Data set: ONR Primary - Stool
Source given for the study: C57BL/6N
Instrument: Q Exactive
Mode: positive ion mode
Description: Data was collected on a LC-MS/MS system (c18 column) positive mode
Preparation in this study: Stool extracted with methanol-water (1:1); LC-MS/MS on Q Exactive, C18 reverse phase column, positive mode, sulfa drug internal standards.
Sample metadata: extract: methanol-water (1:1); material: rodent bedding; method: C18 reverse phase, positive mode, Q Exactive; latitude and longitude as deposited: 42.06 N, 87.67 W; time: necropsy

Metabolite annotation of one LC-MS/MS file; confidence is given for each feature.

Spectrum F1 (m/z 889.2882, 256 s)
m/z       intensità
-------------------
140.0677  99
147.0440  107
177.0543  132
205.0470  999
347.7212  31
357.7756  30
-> Unassigned.

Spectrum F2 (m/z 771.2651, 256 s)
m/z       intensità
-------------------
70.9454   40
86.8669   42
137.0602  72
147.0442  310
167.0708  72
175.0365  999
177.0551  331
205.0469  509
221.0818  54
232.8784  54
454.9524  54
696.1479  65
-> Unknown.

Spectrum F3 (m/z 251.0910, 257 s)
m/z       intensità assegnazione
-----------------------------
57.0339   35
117.0335  50        C8H5O+ (loss of C5H10O4)
145.0284  432       C9H5O2+ (loss of C4H10O3)
149.0596  37
177.0545  999       C10H9O3+ (loss of C3H6O2)
178.0581  38
251.0911  668       precursor
-> Ion formula C13H15O5+; adduct and structure open. Likely class: Cinnamic acids and derivatives.

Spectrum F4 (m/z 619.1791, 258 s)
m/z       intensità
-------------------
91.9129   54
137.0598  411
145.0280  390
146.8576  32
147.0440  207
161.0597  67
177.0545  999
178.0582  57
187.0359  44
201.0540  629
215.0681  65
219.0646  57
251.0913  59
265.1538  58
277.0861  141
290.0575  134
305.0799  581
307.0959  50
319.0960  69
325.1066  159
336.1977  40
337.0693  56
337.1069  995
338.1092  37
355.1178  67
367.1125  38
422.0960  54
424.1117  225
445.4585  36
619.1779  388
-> No annotation.

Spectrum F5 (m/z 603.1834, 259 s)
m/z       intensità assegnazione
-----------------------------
145.0281  64        C9H5O2+
147.0438  102       C9H7O2+
177.0540  237       C10H9O3+
187.0366  72        C9H8NaO3+
189.0522  148       C9H10NaO3+
201.0517  113       C10H10NaO3+
363.0823  38
375.0846  85
377.1001  66        C20H18NaO6+
378.1072  132       C20H19NaO6+•
390.1056  89
393.0936  255       C20H18NaO7+
407.1119  31
408.1176  999       C21H21NaO7+•
409.1234  178
603.1827  557       precursor
-> Ion C31H32NaO11+, likely [M+Na]+ of C31H32O11; structure open. Likely class: 2-arylbenzofuran flavonoids.
Chance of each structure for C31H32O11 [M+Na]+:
COc1cc(C(=O)C(CO)Oc2c(OC)cc(C3Oc4c(OC)cc(C=CC=O)cc4C3CO)cc2OC)ccc1O (in silico): 0.16
something else: 0.84

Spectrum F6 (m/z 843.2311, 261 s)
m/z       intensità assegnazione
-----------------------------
109.0288  64        C6H5O2+
145.0285  99        C9H5O2+
147.0441  206       C9H7O2+
149.0211  68        C6H6NaO3+
177.0547  404       C10H9O3+
205.0478  68        C9H10NaO4+
329.0843  330       C12H18NaO9+
343.0788  999       C16H16NaO7+
344.0836  59
537.1371  250
843.2325  84        precursor
-> Smiglaside C (Not validated), COc1cc(C=CC(=O)OCC2OC(CO)(OC3OC(COC(C)=O)C(OC(C)=O)C(O)C3OC(C)=O)C(OC(=O)C=Cc3ccc(O)c(OC)c3)C2O)ccc1O or a close isomer (C38H44O20, [M+Na]+). Likely class: Carboxylic acids and derivatives.
Chance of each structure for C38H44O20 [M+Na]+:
Smiglaside C (Not validated), COc1cc(C=CC(=O)OCC2OC(CO)(OC3OC(COC(C)=O)C(OC(C)=O)C(O)C3OC(C)=O)C(OC(=O)C=Cc3ccc(O)c(OC)c3)C2O)ccc1O: 0.41
COc1cc(C=CC(=O)OCC2OC(COC(C)=O)(OC3OC(COC(C)=O)C(O)C(O)C3OC(C)=O)C(OC(=O)C=Cc3ccc(O)c(OC)c3)C2O)ccc1O: 0.04
something else: 0.55

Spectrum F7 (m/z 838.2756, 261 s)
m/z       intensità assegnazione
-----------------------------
109.0283  88        C6H5O2+
127.0393  53        C6H7O3+
145.0286  122       C9H5O2+
147.0448  46        C9H7O2+
177.0546  999       C10H9O3+
178.0590  45
303.0860  105       C16H15O6+
-> Smiglaside C (Not validated), COc1cc(C=CC(=O)OCC2OC(CO)(OC3OC(COC(C)=O)C(OC(C)=O)C(O)C3OC(C)=O)C(OC(=O)C=Cc3ccc(O)c(OC)c3)C2O)ccc1O or a close isomer (C38H44O20, [M+NH4]+). Likely class: Carboxylic acids and derivatives.
Chance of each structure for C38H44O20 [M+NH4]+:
Smiglaside C (Not validated), COc1cc(C=CC(=O)OCC2OC(CO)(OC3OC(COC(C)=O)C(OC(C)=O)C(O)C3OC(C)=O)C(OC(=O)C=Cc3ccc(O)c(OC)c3)C2O)ccc1O: 0.35
COc1cc(C=CC(=O)OCC2OC(COC(C)=O)(OC3OC(COC(C)=O)C(O)C(O)C3O)C(OC(=O)C=Cc3ccc(O)c(OC)c3)C2OC(C)=O)ccc1O: 0.03
something else: 0.62

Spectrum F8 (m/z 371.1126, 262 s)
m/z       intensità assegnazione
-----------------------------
91.0542   43        C7H7+
107.0490  76        C7H7O+
119.0491  148       C8H7O+
121.0283  37
131.0491  32
137.0597  178       C8H9O2+
145.0646  40
147.0440  999       C9H7O2+
148.0470  52
151.0388  35
151.0753  62        C9H11O2+
161.0594  35
167.0704  129       C9H11O3+
175.0755  39
179.0702  31
181.0493  344       C9H9O4+ (loss of C11H10O3)
182.0531  35
187.0745  46        C12H11O2+ (loss of C8H8O5)
207.0651  51        C11H11O4+ (loss of C9H8O3)
217.0858  105       C13H13O3+ (loss of C7H6O4)
241.0857  40
247.0967  36
261.0900  49        C18H13O2+ (loss of C2H6O5)
265.0858  39
278.0909  43
293.1154  32
301.1075  44        C17H17O5+ (loss of C3H2O2)
307.0957  31
321.1117  63
325.1045  44
326.1134  32
338.1111  40
339.1216  108
353.1390  50
371.1093  137       precursor
-> Ion formula C20H19O7+; adduct and structure open. Likely class: Cinnamic acids and derivatives.
